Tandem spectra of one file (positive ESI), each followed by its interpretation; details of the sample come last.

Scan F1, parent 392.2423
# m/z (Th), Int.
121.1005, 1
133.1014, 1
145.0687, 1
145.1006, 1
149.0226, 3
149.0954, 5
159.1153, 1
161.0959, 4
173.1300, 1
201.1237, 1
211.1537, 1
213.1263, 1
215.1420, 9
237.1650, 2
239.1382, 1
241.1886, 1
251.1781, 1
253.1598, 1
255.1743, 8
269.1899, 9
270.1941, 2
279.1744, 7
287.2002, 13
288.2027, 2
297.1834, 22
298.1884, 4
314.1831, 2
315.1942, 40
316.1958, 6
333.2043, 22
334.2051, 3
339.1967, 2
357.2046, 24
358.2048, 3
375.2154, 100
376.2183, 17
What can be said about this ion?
C22H34NO5+; most likely C22H30O5 as [M+NH4]+. No structure assigned. Estimated probability 0.98. RT 2.6 min.
Peak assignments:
  375.2154: C22H31O5+ (NH3 lost)
  357.2046: C22H29O4+ (H2O + NH3 lost)
  333.2043: C20H29O4+ (C2H5NO lost)
  315.1942: C20H27O3+ (C2H7NO2 lost)
  297.1834: C20H25O2+ (C2H9NO3 lost)
  215.1420: C15H19O+ (C7H15NO4 lost)
  149.0954: C10H13O+

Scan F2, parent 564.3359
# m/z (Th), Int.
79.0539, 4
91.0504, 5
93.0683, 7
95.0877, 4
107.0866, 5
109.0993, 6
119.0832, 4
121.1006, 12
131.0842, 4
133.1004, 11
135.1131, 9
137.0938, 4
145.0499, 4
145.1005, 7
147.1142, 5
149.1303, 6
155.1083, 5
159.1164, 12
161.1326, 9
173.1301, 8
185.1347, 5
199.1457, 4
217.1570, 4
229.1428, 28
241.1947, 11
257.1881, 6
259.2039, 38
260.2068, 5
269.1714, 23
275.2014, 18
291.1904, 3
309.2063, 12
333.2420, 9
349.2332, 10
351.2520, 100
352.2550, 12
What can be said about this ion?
C27H50NO11+; most likely C27H46O11 as [M+NH4]+. No structure assigned. Estimated probability 0.99. RT 2.6 min.
Peak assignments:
  351.2520: C21H35O4+
  309.2063: C21H27NO+•
  269.1714: C15H25O4+
  259.2039: C18H27O+
  257.1881: C18H25O+
  229.1428: C12H21O4+
  217.1570: C15H21O+
  199.1457: C15H19+
  159.1164: C12H15+
  145.1005: C11H13+
  131.0842: C10H11+
  93.0683: C7H9+
  79.0539: C6H7+

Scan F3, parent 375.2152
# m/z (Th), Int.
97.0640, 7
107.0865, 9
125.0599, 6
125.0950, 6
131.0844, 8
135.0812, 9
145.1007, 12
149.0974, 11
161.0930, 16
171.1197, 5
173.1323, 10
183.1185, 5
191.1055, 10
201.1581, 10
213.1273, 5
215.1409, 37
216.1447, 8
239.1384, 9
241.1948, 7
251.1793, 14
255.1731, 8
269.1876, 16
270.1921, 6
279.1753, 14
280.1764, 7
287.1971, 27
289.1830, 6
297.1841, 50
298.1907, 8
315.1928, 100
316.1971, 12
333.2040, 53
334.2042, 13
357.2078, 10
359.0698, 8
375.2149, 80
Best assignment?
Composition C22H31O5+; not identified further. Estimated probability 1.00. RT 2.6 min.
Peak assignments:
  375.2149: precursor
  333.2040: C20H29O4+ (C2H2O lost)
  315.1928: C20H27O3+ (C2H4O2 lost)
  297.1841: C20H25O2+ (C2H6O3 lost)
  287.1971: C19H27O2+ (C3H4O3 lost)
  269.1876: C19H25O+ (C3H6O4 lost)
  255.1731: C18H23O+ (C4H8O4 lost)
  215.1409: C15H19O+ (C7H12O4 lost)
  191.1055: C12H15O2+ (C10H16O3 lost)
  145.1007: C11H13+
  131.0844: C10H11+
  125.0950: C8H13O+
  97.0640: C6H9O+

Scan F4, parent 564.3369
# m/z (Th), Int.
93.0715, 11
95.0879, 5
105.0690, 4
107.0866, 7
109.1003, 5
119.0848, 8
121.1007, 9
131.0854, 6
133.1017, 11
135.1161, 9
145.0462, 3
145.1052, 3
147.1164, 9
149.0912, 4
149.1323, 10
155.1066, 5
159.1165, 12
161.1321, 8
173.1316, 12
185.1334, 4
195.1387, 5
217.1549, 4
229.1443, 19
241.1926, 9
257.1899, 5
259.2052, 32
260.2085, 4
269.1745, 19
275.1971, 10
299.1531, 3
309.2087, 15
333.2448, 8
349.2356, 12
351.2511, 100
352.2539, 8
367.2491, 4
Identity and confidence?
C27H50NO11+; most likely C27H46O11 as [M+NH4]+. No structure assigned. Estimated probability 0.98. RT 2.6 min.
Peak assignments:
  351.2511: C21H35O4+
  275.1971: C18H27O2+
  269.1745: C18H23NO+•
  241.1926: C18H25+
  229.1443: C15H19NO+•
  173.1316: C13H17+
  159.1165: C12H15+
  131.0854: C10H11+
  119.0848: C9H11+
  109.1003: C8H13+
  105.0690: C8H9+

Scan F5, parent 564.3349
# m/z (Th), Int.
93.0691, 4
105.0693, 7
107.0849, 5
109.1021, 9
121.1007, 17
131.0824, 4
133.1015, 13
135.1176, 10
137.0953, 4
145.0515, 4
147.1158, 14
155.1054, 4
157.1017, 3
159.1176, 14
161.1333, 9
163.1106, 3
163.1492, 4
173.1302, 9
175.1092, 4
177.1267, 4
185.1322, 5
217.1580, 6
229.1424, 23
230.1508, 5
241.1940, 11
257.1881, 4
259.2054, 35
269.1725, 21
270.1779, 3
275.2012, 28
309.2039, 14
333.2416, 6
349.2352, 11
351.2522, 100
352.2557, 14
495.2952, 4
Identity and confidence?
Composition C27H50NO11+; not identified further. Estimated probability 0.99. RT 2.7 min.
Peak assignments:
  309.2039: C18H29O4+
  269.1725: C15H25O4+
  241.1940: C18H25+
  229.1424: C12H21O4+
  217.1580: C15H21O+
  173.1302: C13H17+
  155.1054: C9H15O2+
  137.0953: C9H13O+
  107.0849: C8H11+
  105.0693: C8H9+
  93.0691: C7H9+

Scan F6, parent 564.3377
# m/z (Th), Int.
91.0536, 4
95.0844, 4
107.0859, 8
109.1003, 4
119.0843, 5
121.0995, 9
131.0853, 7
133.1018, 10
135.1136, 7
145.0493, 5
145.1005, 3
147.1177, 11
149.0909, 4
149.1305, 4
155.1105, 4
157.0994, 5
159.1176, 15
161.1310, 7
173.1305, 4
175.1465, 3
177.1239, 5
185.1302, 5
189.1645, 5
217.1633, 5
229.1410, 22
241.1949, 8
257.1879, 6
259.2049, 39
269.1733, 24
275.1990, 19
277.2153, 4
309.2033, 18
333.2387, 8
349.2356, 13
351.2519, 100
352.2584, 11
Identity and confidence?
C27H50NO11+; most likely C27H46O11 as [M+NH4]+. No structure assigned. Estimated probability 0.98. RT 2.7 min.
Peak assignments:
  352.2584: C21H36O4+•
  351.2519: C21H35O4+
  309.2033: C18H29O4+
  275.1990: C18H27O2+
  269.1733: C15H25O4+
  259.2049: C18H27O+
  257.1879: C18H25O+
  229.1410: C12H21O4+
  185.1302: C14H17+
  173.1305: C13H17+
  157.0994: C12H13+
  145.0493: C6H9O4+
  131.0853: C10H11+
  119.0843: C9H11+
  109.1003: C8H13+
  95.0844: C7H11+

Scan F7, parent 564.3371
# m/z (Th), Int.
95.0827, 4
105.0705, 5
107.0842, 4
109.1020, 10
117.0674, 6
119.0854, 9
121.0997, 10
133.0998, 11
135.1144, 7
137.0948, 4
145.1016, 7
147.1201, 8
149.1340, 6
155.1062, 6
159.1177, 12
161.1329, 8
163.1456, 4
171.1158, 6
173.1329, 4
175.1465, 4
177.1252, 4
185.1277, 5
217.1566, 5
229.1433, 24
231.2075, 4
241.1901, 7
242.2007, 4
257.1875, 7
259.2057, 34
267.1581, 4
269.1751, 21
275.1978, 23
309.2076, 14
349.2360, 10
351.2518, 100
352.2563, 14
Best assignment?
Composition C27H50NO11+; not identified further. Estimated probability 0.99. RT 2.7 min.
Peak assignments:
  351.2518: C21H35O4+
  309.2076: C21H27NO+•
  275.1978: C18H27O2+
  269.1751: C18H23NO+•
  257.1875: C18H25O+
  229.1433: C15H19NO+•
  217.1566: C15H21O+
  171.1158: C13H15+
  155.1062: C9H15O2+
  119.0854: C9H11+
  107.0842: C8H11+

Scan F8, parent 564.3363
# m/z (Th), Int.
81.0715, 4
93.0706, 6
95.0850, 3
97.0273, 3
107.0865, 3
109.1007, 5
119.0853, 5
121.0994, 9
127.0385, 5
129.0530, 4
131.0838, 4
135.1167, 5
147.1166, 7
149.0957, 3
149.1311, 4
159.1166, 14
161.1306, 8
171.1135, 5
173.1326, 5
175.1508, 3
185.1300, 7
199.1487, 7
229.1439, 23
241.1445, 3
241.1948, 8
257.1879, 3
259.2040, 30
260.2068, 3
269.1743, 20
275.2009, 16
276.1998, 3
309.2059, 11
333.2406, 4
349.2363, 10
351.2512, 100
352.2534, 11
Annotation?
Composition C27H50NO11+; not identified further. Estimated probability 0.99. RT 2.7 min.
Peak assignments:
  351.2512: C21H35O4+
  309.2059: C21H27NO+•
  269.1743: C18H23NO+•
  259.2040: C18H27O+
  229.1439: C15H19NO+•
  131.0838: C10H11+
  127.0385: C6H7O3+
  119.0853: C9H11+
  109.1007: C8H13+

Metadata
Sample origin: Euphorbia lagascae
Instrument: maXis
Setting: botanical garden greenhouse
Extract: ethyl acetate then acetonitrile
Method: LC-MS/MS reverse phase C18, ESI positive, qTOF maXis II
Material: whole plant, pooled specimens
Study: Metabolomic profiles of 43 Euphorbia species
Accession: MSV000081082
